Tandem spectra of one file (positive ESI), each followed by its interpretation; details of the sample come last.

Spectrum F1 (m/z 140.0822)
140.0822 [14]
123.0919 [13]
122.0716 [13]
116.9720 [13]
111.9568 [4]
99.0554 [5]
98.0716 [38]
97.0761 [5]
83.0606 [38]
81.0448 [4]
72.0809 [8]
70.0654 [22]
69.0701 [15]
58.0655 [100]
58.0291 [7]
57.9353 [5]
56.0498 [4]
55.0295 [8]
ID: Ion formula C6H10N3O+; adduct and structure open. Confidence 1.00. Retention time: 572 s.

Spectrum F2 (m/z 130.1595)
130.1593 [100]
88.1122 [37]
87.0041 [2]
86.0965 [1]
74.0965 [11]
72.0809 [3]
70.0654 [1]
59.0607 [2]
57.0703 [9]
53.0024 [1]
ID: Ion formula C8H20N+; adduct and structure open. Likely class: Organonitrogen compounds. Confidence 1.00. Retention time: 577 s.

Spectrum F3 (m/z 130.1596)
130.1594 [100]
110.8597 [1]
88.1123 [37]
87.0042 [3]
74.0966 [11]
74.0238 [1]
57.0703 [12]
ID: Ion formula C8H20N+; adduct and structure open. Likely class: Organonitrogen compounds. Confidence 1.00. Retention time: 573 s.

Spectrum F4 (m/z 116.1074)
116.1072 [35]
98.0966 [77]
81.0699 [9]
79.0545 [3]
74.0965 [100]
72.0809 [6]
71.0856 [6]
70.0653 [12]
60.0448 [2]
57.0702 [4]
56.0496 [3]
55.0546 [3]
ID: Ion formula C6H14NO+; adduct and structure open. Confidence 1.00. Retention time: 558 s.

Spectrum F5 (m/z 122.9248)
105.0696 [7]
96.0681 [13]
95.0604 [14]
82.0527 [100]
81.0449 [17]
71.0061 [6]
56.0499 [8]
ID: Not annotated. Retention time: 569 s.

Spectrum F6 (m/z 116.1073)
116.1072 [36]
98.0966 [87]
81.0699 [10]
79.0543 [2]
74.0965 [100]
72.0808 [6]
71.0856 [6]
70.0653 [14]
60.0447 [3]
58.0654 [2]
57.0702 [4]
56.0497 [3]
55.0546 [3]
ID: Ion formula C6H14NO+; adduct and structure open. Confidence 1.00. Retention time: 566 s.

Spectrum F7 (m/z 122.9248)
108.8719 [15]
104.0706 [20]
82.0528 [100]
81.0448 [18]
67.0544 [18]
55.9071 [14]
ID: No confident match or formula. Retention time: 564 s.

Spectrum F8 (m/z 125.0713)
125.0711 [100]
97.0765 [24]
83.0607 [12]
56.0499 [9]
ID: Likely formula C6H8N2O ([M+H]+, ion C6H9N2O+). Confidence 0.97. Retention time: 571 s.

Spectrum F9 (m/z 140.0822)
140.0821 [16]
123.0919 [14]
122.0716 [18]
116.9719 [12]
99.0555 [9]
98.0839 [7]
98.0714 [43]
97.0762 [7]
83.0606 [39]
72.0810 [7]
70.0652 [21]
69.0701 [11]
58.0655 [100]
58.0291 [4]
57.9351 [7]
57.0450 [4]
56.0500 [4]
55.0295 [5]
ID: Ion formula C6H10N3O+; adduct and structure open. Confidence 1.00. Retention time: 579 s.

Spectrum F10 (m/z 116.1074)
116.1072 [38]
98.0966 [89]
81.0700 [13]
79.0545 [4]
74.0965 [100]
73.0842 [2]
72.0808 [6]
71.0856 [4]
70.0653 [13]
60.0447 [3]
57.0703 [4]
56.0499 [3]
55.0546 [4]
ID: Ion formula C6H14NO+; adduct and structure open. Confidence 1.00. Retention time: 577 s.

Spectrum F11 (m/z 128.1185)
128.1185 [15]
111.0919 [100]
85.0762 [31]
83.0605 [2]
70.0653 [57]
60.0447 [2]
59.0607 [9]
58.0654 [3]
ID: Likely formula C6H13N3 ([M+H]+, ion C6H14N3+). Confidence 0.91. Retention time: 578 s.
Ranked candidates for C6H13N3 [M+H]+: 2-(2-methyl-4,5-dihydroimidazol-1-yl)ethanamine, CC1=NCCN1CCN 23%; (2-methyl-1,4,5,6-tetrahydropyrimidin-6-yl)methanamine, CC1=NCCC(CN)N1 6%; 2,6-dimethyl-1,4,5,6-tetrahydropyrimidin-4-amine, CC1=NC(N)CC(C)N1 4%; not listed 67%

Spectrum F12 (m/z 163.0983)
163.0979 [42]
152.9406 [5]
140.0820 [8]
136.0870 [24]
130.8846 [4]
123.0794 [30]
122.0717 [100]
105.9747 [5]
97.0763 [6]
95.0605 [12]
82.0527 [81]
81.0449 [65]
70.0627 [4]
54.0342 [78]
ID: Ion formula C8H11N4+; adduct and structure open. Confidence 1.00. Retention time: 567 s.

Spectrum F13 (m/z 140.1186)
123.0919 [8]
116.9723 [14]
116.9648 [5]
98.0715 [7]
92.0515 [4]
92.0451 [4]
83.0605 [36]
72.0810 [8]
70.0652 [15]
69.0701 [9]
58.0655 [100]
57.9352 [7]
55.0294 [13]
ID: Likely formula C7H13N3 ([M+H]+, ion C7H14N3+). Confidence 0.95. Retention time: 564 s.
Ranked candidates for C7H13N3 [M+H]+: Triazabicyclodecene, C1CN=C2NCCCN2C1 23%; not listed 77%

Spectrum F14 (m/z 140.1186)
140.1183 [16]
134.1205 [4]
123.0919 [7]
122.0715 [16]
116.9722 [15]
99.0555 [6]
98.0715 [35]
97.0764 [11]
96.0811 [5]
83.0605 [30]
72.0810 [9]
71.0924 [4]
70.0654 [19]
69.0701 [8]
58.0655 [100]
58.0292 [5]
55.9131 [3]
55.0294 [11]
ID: Likely formula C7H13N3 ([M+H]+, ion C7H14N3+). Confidence 0.96. Retention time: 571 s.
Ranked candidates for C7H13N3 [M+H]+: Triazabicyclodecene, C1CN=C2NCCCN2C1 23%; not listed 77%

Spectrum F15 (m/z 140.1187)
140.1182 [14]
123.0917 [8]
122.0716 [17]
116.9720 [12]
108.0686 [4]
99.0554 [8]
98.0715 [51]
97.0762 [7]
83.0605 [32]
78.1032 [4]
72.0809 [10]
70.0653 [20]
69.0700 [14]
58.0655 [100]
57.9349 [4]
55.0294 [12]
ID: Likely formula C7H13N3 ([M+H]+, ion C7H14N3+). Confidence 0.96. Retention time: 574 s.
Ranked candidates for C7H13N3 [M+H]+: Triazabicyclodecene, C1CN=C2NCCCN2C1 23%; not listed 77%

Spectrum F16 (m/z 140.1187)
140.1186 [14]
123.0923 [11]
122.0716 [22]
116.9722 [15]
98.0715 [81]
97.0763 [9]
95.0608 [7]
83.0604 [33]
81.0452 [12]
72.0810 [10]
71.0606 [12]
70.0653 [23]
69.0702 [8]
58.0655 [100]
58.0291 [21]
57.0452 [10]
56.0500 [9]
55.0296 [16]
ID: Likely formula C7H13N3 ([M+H]+, ion C7H14N3+). Confidence 0.94. Retention time: 568 s.
Ranked candidates for C7H13N3 [M+H]+: Triazabicyclodecene, C1CN=C2NCCCN2C1 23%; not listed 77%

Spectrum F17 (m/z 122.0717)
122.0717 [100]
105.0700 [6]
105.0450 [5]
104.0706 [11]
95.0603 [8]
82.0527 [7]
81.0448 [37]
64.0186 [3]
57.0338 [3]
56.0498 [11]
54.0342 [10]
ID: Tentative composition C6H8N3+. Confidence 0.65. Retention time: 569 s.

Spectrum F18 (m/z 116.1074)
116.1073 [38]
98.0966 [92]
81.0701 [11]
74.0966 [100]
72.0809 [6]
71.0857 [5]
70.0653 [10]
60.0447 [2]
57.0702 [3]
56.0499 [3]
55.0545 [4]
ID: Ion formula C6H14NO+; adduct and structure open. Confidence 1.00. Retention time: 569 s.

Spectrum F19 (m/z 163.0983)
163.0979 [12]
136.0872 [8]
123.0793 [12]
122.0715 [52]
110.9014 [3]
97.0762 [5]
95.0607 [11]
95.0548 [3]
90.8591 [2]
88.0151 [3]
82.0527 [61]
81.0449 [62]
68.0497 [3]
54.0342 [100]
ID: Ion formula C8H11N4+; adduct and structure open. Confidence 1.00. Retention time: 574 s.

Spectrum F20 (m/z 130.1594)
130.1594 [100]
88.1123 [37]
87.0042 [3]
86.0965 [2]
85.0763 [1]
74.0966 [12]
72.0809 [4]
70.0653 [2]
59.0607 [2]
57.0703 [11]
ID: Ion formula C8H20N+; adduct and structure open. Likely class: Organonitrogen compounds. Confidence 1.00. Retention time: 566 s.

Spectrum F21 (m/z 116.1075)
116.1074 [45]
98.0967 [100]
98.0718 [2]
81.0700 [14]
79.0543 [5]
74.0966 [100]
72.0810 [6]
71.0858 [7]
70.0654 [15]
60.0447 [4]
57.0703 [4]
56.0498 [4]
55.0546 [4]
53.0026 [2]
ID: Ion formula C6H14NO+; adduct and structure open. Confidence 1.00. Retention time: 573 s.

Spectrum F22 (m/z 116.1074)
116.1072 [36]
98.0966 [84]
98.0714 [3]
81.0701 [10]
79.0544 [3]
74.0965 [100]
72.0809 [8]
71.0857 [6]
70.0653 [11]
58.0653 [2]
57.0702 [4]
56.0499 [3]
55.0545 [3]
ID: Ion formula C6H14NO+; adduct and structure open. Confidence 1.00. Retention time: 562 s.

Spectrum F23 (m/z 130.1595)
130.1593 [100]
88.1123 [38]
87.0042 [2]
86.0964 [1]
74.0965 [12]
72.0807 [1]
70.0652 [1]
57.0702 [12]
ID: Ion formula C8H20N+; adduct and structure open. Likely class: Organonitrogen compounds. Confidence 1.00. Retention time: 562 s.

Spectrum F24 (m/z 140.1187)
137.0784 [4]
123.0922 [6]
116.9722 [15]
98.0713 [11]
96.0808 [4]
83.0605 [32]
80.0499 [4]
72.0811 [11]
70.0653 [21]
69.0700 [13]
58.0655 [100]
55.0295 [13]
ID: Likely formula C7H13N3 ([M+H]+, ion C7H14N3+). Confidence 0.96. Retention time: 560 s.
Ranked candidates for C7H13N3 [M+H]+: Triazabicyclodecene, C1CN=C2NCCCN2C1 23%; not listed 77%

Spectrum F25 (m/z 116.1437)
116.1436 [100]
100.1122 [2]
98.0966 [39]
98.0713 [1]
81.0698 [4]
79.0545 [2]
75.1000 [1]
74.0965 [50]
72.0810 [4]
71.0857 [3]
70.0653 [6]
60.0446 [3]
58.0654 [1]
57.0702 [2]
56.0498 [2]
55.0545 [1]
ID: Likely formula C7H17N ([M+H]+, ion C7H18N+). Likely class: Organonitrogen compounds. Confidence 0.99. Retention time: 557 s.
Ranked candidates for C7H17N [M+H]+: N,N-diethylpropan-2-amine, CCN(CC)C(C)C 10%; CCCN(CC)CC 6%; not listed 84%

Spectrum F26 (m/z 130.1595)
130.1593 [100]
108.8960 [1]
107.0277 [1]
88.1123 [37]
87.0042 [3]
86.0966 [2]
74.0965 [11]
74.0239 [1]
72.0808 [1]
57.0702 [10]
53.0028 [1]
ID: Ion formula C8H20N+; adduct and structure open. Likely class: Organonitrogen compounds. Confidence 1.00. Retention time: 570 s.

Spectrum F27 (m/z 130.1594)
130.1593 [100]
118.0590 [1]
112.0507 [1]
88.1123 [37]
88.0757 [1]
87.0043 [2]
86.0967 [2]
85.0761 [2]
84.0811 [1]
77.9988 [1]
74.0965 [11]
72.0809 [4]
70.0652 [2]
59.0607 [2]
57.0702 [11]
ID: Ion formula C8H20N+; adduct and structure open. Likely class: Organonitrogen compounds. May be an in-source fragment. Confidence 1.00. Retention time: 580 s.

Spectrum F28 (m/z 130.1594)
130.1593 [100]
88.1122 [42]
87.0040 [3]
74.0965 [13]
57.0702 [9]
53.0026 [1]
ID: Ion formula C8H20N+; adduct and structure open. Likely class: Organonitrogen compounds. May be an in-source fragment. Confidence 1.00. Retention time: 559 s.

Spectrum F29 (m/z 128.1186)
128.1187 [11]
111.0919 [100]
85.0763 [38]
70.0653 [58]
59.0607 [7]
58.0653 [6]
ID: Likely formula C6H13N3 ([M+H]+, ion C6H14N3+). Confidence 0.91. Retention time: 569 s.
Ranked candidates for C6H13N3 [M+H]+: 2-(2-methyl-4,5-dihydroimidazol-1-yl)ethanamine, CC1=NCCN1CCN 23%; (2-methyl-1,4,5,6-tetrahydropyrimidin-6-yl)methanamine, CC1=NCCC(CN)N1 6%; 2,6-dimethyl-1,4,5,6-tetrahydropyrimidin-4-amine, CC1=NC(N)CC(C)N1 4%; not listed 67%

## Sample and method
Acquired on: Q Exactive
Run type: blank
Study: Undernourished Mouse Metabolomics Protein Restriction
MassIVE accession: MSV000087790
